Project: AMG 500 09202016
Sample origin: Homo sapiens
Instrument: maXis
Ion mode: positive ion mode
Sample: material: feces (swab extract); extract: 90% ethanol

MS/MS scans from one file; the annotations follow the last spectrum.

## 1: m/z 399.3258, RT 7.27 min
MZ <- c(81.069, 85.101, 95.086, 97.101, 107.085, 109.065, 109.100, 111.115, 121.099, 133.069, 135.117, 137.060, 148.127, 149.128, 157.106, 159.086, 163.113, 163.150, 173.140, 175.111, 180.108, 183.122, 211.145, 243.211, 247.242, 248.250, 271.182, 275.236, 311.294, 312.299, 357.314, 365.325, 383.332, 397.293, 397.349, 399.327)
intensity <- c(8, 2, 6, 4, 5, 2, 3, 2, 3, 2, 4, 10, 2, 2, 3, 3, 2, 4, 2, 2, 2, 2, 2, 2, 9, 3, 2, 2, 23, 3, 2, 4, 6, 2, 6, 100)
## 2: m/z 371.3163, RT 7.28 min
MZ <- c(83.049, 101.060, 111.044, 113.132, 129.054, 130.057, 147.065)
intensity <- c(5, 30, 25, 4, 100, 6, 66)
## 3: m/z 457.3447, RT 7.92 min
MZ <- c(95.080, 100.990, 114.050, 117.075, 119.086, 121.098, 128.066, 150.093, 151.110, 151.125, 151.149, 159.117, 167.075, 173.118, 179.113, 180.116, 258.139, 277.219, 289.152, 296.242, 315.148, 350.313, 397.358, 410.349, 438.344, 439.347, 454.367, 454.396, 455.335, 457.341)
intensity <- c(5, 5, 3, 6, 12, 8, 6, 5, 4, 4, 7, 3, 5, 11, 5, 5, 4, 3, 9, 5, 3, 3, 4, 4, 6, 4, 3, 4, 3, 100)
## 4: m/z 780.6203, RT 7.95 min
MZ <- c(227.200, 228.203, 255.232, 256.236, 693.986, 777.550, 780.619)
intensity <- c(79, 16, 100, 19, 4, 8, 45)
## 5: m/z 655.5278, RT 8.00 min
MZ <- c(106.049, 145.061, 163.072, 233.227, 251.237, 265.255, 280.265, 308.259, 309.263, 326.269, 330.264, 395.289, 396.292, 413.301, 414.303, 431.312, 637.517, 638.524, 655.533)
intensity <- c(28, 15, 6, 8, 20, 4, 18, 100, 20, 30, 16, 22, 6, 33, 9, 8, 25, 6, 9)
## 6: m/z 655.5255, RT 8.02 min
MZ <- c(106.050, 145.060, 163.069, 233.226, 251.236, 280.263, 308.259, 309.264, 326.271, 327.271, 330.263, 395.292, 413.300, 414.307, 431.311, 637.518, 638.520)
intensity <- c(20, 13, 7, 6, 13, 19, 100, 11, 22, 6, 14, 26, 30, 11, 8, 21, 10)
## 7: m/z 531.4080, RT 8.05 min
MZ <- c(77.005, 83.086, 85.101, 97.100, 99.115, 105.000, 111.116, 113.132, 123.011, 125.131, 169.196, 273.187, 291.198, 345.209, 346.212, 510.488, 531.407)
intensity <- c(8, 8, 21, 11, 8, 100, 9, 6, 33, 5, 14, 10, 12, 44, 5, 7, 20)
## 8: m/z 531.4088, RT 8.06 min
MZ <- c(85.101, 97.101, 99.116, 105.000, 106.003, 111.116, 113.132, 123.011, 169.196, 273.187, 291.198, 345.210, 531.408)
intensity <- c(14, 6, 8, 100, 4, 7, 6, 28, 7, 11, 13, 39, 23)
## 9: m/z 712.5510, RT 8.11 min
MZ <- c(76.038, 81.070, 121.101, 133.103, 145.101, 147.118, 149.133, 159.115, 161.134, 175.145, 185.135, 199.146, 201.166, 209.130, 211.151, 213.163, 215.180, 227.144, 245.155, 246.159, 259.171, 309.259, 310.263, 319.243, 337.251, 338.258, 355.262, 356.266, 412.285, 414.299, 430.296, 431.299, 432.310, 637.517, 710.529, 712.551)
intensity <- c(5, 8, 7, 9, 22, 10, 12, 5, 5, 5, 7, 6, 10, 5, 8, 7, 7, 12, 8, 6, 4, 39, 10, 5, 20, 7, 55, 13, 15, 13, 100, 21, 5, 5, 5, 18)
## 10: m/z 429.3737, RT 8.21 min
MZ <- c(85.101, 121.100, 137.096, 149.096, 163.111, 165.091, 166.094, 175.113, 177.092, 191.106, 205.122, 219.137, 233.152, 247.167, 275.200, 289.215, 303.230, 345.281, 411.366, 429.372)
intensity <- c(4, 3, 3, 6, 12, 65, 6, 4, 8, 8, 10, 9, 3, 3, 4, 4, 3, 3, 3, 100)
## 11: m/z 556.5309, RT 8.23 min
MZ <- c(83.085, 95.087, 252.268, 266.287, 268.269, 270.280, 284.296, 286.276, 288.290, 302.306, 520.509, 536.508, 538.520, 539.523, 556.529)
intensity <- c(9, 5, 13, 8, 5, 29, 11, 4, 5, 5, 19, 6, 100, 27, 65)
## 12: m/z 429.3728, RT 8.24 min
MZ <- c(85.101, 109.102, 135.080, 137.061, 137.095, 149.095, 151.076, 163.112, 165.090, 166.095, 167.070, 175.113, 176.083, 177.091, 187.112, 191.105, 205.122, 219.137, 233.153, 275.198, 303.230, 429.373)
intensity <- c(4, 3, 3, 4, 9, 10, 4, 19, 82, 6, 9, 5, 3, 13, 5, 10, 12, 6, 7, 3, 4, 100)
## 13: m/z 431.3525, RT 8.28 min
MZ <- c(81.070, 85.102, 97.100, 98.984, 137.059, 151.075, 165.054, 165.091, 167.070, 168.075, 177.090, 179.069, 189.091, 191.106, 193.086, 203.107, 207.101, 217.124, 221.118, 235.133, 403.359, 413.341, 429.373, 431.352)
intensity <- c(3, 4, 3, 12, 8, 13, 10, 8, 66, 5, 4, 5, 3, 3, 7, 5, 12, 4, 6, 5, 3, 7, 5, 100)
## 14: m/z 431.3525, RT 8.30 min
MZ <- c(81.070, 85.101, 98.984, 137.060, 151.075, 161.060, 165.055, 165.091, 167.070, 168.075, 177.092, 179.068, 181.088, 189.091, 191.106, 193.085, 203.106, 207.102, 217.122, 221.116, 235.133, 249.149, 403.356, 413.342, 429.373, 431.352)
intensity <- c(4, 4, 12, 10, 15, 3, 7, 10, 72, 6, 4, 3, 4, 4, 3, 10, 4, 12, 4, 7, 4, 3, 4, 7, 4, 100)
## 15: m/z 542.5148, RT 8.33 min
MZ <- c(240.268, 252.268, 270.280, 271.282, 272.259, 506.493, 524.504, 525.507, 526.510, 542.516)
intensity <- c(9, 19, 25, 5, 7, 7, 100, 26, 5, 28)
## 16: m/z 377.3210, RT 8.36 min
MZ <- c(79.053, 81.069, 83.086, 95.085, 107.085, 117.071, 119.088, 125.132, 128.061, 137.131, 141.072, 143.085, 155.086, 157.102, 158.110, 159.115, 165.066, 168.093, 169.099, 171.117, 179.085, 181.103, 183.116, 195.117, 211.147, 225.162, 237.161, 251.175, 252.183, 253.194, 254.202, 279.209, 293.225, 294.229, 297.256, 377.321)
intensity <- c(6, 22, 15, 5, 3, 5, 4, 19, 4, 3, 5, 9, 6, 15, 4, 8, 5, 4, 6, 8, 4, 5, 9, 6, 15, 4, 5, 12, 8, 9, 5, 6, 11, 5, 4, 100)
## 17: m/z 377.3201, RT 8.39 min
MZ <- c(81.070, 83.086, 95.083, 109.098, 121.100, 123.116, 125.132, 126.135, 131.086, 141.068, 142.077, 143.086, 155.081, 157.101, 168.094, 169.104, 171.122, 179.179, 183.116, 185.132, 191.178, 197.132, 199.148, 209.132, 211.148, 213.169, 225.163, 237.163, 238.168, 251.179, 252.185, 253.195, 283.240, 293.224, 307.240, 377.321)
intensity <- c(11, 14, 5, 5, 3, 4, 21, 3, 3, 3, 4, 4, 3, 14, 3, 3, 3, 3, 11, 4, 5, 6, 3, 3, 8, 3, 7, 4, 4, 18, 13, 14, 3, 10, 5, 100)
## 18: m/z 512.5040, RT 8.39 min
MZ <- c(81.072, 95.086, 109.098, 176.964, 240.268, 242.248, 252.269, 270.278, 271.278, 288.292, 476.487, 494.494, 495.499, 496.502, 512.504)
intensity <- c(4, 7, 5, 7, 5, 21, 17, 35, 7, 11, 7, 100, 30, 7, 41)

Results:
1 (399.3258): Composition C27H43O2+; not identified further.
Fragment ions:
- m/z 399.327 C27H43O2+ precursor
- m/z 357.314 C25H41O+ (loss of C2H2O)
- m/z 311.294 C20H39O2+ (loss of C7H4)
- m/z 275.236 C19H31O+
- m/z 247.242 C18H31+
- m/z 243.211 C18H27+
- m/z 175.111 C12H15O+
- m/z 137.060 C8H9O2+
- m/z 135.117 C10H15+
- m/z 109.065 C7H9O+
- m/z 107.085 C8H11+
- m/z 97.101 C7H13+
- m/z 95.086 C7H11+
- m/z 85.101 C6H13+
- m/z 81.069 C6H9+
Chance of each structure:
- Calcitriol, C=C1C(=CC=C2CCCC3(C)C2CCC3C(C)CCCC(C)(C)O)CC(O)CC1O as [M+H-H2O]+: 25%
- Secalciferol, C=C1CCC(O)CC1=CC=C1CCCC2(C)C1CCC2C(C)CCC(O)C(C)(C)O as [M+H-H2O]+: 18%
- Tacalcitol, C=C1C(=CC=C2CCCC3(C)C2CCC3C(C)CCC(O)C(C)C)CC(O)CC1O as [M+H-H2O]+: 9%
- CC(C)CCCC(C)C1CCC2C3CCC4=CC(=O)C(=O)CC4(C)C3CCC12C as [M+H]+: 5%
- not listed: 43%
2 (371.3163): [M+H]+, C22H42O4, CCCCC(CC)COC(=O)CCCCC(=O)OCC(CC)CCCC, Di(2-ethylhexyl) adipate [level 2].
Fragment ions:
- m/z 147.065 C6H11O4+
- m/z 129.054 C6H9O3+
- m/z 111.044 C6H7O2+
- m/z 101.060 C5H9O2+
3 (457.3447): No confident match or formula.
4 (780.6203): C42H86NO11+; most likely C42H82O11 as [M+NH4]+. No structure assigned.
Fragment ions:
- m/z 780.619 C42H86NO11+ precursor
- m/z 255.232 C16H31O2+
- m/z 227.200 C14H27O2+
Chance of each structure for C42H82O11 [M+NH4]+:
- CCCCCCCCCCCCCC(=O)OCCOCCOCCOCCOCCOCCOCCOCCOC(=O)CCCCCCCCCCC (in silico): 21%
- not listed: 79%
5 (655.5278): C37H71N2O7+; most likely C37H70N2O7 as [M+H]+. No structure assigned.
Fragment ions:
- m/z 431.312 C22H43N2O6+
- m/z 413.301 C22H41N2O5+
- m/z 395.289 C22H39N2O4+
- m/z 330.264 C18H36NO4+
- m/z 326.269 C19H36NO3+
- m/z 308.259 C19H34NO2+
- m/z 251.237 C17H31O+
- m/z 145.061 C5H9N2O3+
- m/z 106.049 C3H8NO3+
Chance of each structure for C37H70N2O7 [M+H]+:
- CC(C)CCCCCCCCCCCC(=O)OC(CCCCCCCCCCCC(C)C)CC(=O)NCC(=O)NC(CO)C(=O)O: 49%
- NAGlySer 15:0/17:0, CCCCCCCCCCCCCCC(=O)OC(CCCCCCCC)CCCCCCCC(=O)NCC(=O)NC(CO)C(=O)O: 5%
- not listed: 46%
6 (655.5255): C37H71N2O7+; most likely C37H70N2O7 as [M+H]+. No structure assigned.
Fragment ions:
- m/z 431.311 C22H43N2O6+
- m/z 413.300 C22H41N2O5+
- m/z 330.263 C18H36NO4+
- m/z 326.271 C22H34N2+•
- m/z 308.259 C19H34NO2+
- m/z 280.263 C18H34NO+
- m/z 251.236 C17H31O+
- m/z 233.226 C17H29+
- m/z 145.060 C5H9N2O3+
- m/z 106.050 C3H8NO3+
Chance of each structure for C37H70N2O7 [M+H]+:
- CC(C)CCCCCCCCCCCC(=O)OC(CCCCCCCCCCCC(C)C)CC(=O)NCC(=O)NC(CO)C(=O)O: 45%
- NAGlySer 15:0/17:0, CCCCCCCCCCCCCCC(=O)OC(CCCCCCCC)CCCCCCCC(=O)NCC(=O)NC(CO)C(=O)O: 7%
- not listed: 48%
7 (531.4080): C30H58O5S, [M+H]+, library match (level 2). SMILES CCCCCCCCCCCCOC(=O)CCSCCC(=O)OCCCCCCC(O)CCCCC Branching and double-bond position are not determined by this spectrum.
Fragment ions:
- m/z 531.407 C30H59O5S+ precursor
- m/z 345.209 C18H33O4S+
- m/z 291.198 C15H31O3S+
- m/z 123.011 C3H7O3S+
- m/z 113.132 C8H17+
- m/z 111.116 C8H15+
- m/z 105.000 C3H5O2S+
- m/z 97.100 C7H13+
- m/z 85.101 C6H13+
- m/z 83.086 C6H11+
- m/z 77.005 C2H5OS+
8 (531.4088): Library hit: CCCCCCCCCCCCOC(=O)CCSCCC(=O)OCCCCCCC(O)CCCCC; C30H58O5S; [M+H]+. Branching and double-bond position are not determined by this spectrum.
Fragment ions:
- m/z 531.408 C30H59O5S+ precursor
- m/z 345.210 C18H33O4S+
- m/z 291.198 C15H31O3S+
- m/z 273.187 C15H29O2S+
- m/z 169.196 C12H25+
- m/z 123.011 C3H7O3S+
- m/z 113.132 C8H17+
- m/z 111.116 C8H15+
- m/z 105.000 C3H5O2S+
- m/z 99.116 C7H15+
- m/z 97.101 C7H13+
- m/z 85.101 C6H13+
9 (712.5510): C44H74NO6+; most likely C44H73NO6 as [M+H]+. No structure assigned.
Fragment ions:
- m/z 712.551 C44H74NO6+ precursor
- m/z 637.517 C42H69O4+ (loss of C2H5NO2)
- m/z 432.310 C26H42NO4+
- m/z 430.296 C26H40NO4+
- m/z 414.299 C26H40NO3+
- m/z 412.285 C26H38NO3+
- m/z 355.262 C24H35O2+
- m/z 227.144 C16H19O+
- m/z 215.180 C16H23+
- m/z 213.163 C16H21+
- m/z 145.101 C11H13+
- m/z 121.101 C9H13+
- m/z 81.070 C6H9+
- m/z 76.038 C2H6NO2+
Chance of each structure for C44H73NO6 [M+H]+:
- CCCCCCCCC=CCCCCCCCC(=O)OC1CCC2(C)C(CCC3C2CC(=O)C2(C)C(C(C)CCC(=O)NCC(=O)O)CCC32)C1 (in silico): 16%
- not listed: 84%
10 (429.3737): Composition C29H49O2+; not identified further. Likely class: Prenol lipids.
Fragment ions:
- m/z 429.372 C29H49O2+ precursor
- m/z 289.215 C19H29O2+
- m/z 275.200 C18H27O2+
- m/z 233.152 C15H21O2+
- m/z 219.137 C14H19O2+
- m/z 205.122 C13H17O2+
- m/z 191.106 C12H15O2+
- m/z 165.091 C10H13O2+
- m/z 163.111 C11H15O+
- m/z 149.096 C10H13O+
- m/z 137.096 C9H13O+
- m/z 121.100 C9H13+
- m/z 85.101 C6H13+
11 (556.5309): C34H70NO4+; most likely C34H69NO4 as [M+H]+. No structure assigned. Likely class: Sphingolipids.
Fragment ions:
- m/z 538.520 C34H68NO3+ (loss of H2O)
- m/z 520.509 C34H66NO2+ (loss of 2 H2O)
- m/z 288.290 C17H38NO2+
- m/z 270.280 C17H36NO+
- m/z 252.268 C17H34N+
- m/z 83.085 C6H11+
12 (429.3728): Composition C29H49O2+; not identified further. Likely class: Prenol lipids.
Fragment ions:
- m/z 429.373 C29H49O2+ precursor
- m/z 303.230 C20H31O2+
- m/z 233.153 C15H21O2+
- m/z 205.122 C13H17O2+
- m/z 191.105 C12H15O2+
- m/z 187.112 C13H15O+
- m/z 177.091 C11H13O2+
- m/z 165.090 C10H13O2+
- m/z 163.112 C11H15O+
- m/z 151.076 C9H11O2+
- m/z 149.095 C10H13O+
- m/z 137.095 C9H13O+
- m/z 135.080 C9H11O+
- m/z 109.102 C8H13+
- m/z 85.101 C6H13+
Chance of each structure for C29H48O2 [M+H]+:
- Cc1c(C)c2c(c(C)c1O)CCC(C)(C=CCC(C)CCCC(C)CCCC(C)C)O2: 26%
- not listed: 74%
13 (431.3525): Composition C28H47O3+; not identified further.
Fragment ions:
- m/z 431.352 C28H47O3+ precursor
- m/z 413.341 C28H45O2+ (loss of H2O)
- m/z 235.133 C14H19O3+
- m/z 221.118 C13H17O3+
- m/z 207.101 C12H15O3+
- m/z 203.107 C13H15O2+
- m/z 193.086 C11H13O3+
- m/z 191.106 C12H15O2+
- m/z 189.091 C12H13O2+
- m/z 177.090 C11H13O2+
- m/z 167.070 C9H11O3+
- m/z 165.091 C10H13O2+
- m/z 165.054 C9H9O3+
- m/z 151.075 C9H11O2+
- m/z 137.059 C8H9O2+
- m/z 97.100 C7H13+
- m/z 85.102 C6H13+
- m/z 81.070 C6H9+
14 (431.3525): Composition C28H47O3+; not identified further.
Fragment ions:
- m/z 431.352 C28H47O3+ precursor
- m/z 413.342 C28H45O2+ (loss of H2O)
- m/z 403.356 C27H47O2+ (loss of CO)
- m/z 249.149 C15H21O3+
- m/z 235.133 C14H19O3+
- m/z 221.116 C13H17O3+
- m/z 217.122 C14H17O2+
- m/z 207.102 C12H15O3+
- m/z 203.106 C13H15O2+
- m/z 193.085 C11H13O3+
- m/z 191.106 C12H15O2+
- m/z 189.091 C12H13O2+
- m/z 177.092 C11H13O2+
- m/z 167.070 C9H11O3+
- m/z 165.091 C10H13O2+
- m/z 165.055 C9H9O3+
- m/z 161.060 C10H9O2+
- m/z 151.075 C9H11O2+
- m/z 137.060 C8H9O2+
- m/z 85.101 C6H13+
- m/z 81.070 C6H9+
15 (542.5148): C33H68NO4+; most likely C33H67NO4 as [M+H]+. No structure assigned. Likely class: Sphingolipids.
Fragment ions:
- m/z 542.516 C33H68NO4+ precursor
- m/z 524.504 C33H66NO3+ (loss of H2O)
- m/z 506.493 C33H64NO2+ (loss of 2 H2O)
- m/z 272.259 C16H34NO2+
- m/z 252.268 C17H34N+
- m/z 240.268 C16H34N+
16 (377.3210): Composition C28H41+; not identified further. Likely class: Steroids and steroid derivatives.
Fragment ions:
- m/z 377.321 C28H41+ precursor
- m/z 254.202 C19H26+•
- m/z 253.194 C19H25+
- m/z 211.147 C16H19+
- m/z 195.117 C15H15+
- m/z 183.116 C14H15+
- m/z 179.085 C14H11+
- m/z 171.117 C13H15+
- m/z 168.093 C13H12+•
- m/z 158.110 C12H14+•
- m/z 155.086 C12H11+
- m/z 143.085 C11H11+
- m/z 125.132 C9H17+
- m/z 107.085 C8H11+
- m/z 95.085 C7H11+
- m/z 83.086 C6H11+
- m/z 81.069 C6H9+
17 (377.3201): Composition C28H41+; not identified further.
Fragment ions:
- m/z 377.321 C28H41+ precursor
- m/z 253.195 C19H25+
- m/z 251.179 C19H23+
- m/z 237.163 C18H21+
- m/z 225.163 C17H21+
- m/z 211.148 C16H19+
- m/z 209.132 C16H17+
- m/z 199.148 C15H19+
- m/z 197.132 C15H17+
- m/z 185.132 C14H17+
- m/z 179.179 C13H23+
- m/z 168.094 C13H12+•
- m/z 157.101 C12H13+
- m/z 143.086 C11H11+
- m/z 142.077 C11H10+•
- m/z 131.086 C10H11+
- m/z 125.132 C9H17+
- m/z 83.086 C6H11+
- m/z 81.070 C6H9+
Chance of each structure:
- CC(C)C(C)C=CC(C)C1CCC2C3=CC=C4C=CCCC4(C)C3=CCC21C as [M+H]+: 10%
- 1alpha-hydroxyvitamin D2, C=C1C(=CC=C2CCCC3(C)C2CCC3C(C)C=CC(C)C(C)C)CC(O)CC1O as [M+H-2H2O]+: 3%
- not listed: 87%
18 (512.5040): C32H66NO3+; most likely C32H65NO3 as [M+H]+. No structure assigned. Likely class: Sphingolipids.
Fragment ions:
- m/z 512.504 C32H66NO3+ precursor
- m/z 494.494 C32H64NO2+ (loss of H2O)
- m/z 270.278 C17H36NO+
- m/z 252.269 C17H34N+
- m/z 242.248 C15H32NO+
- m/z 240.268 C16H34N+
- m/z 95.086 C7H11+
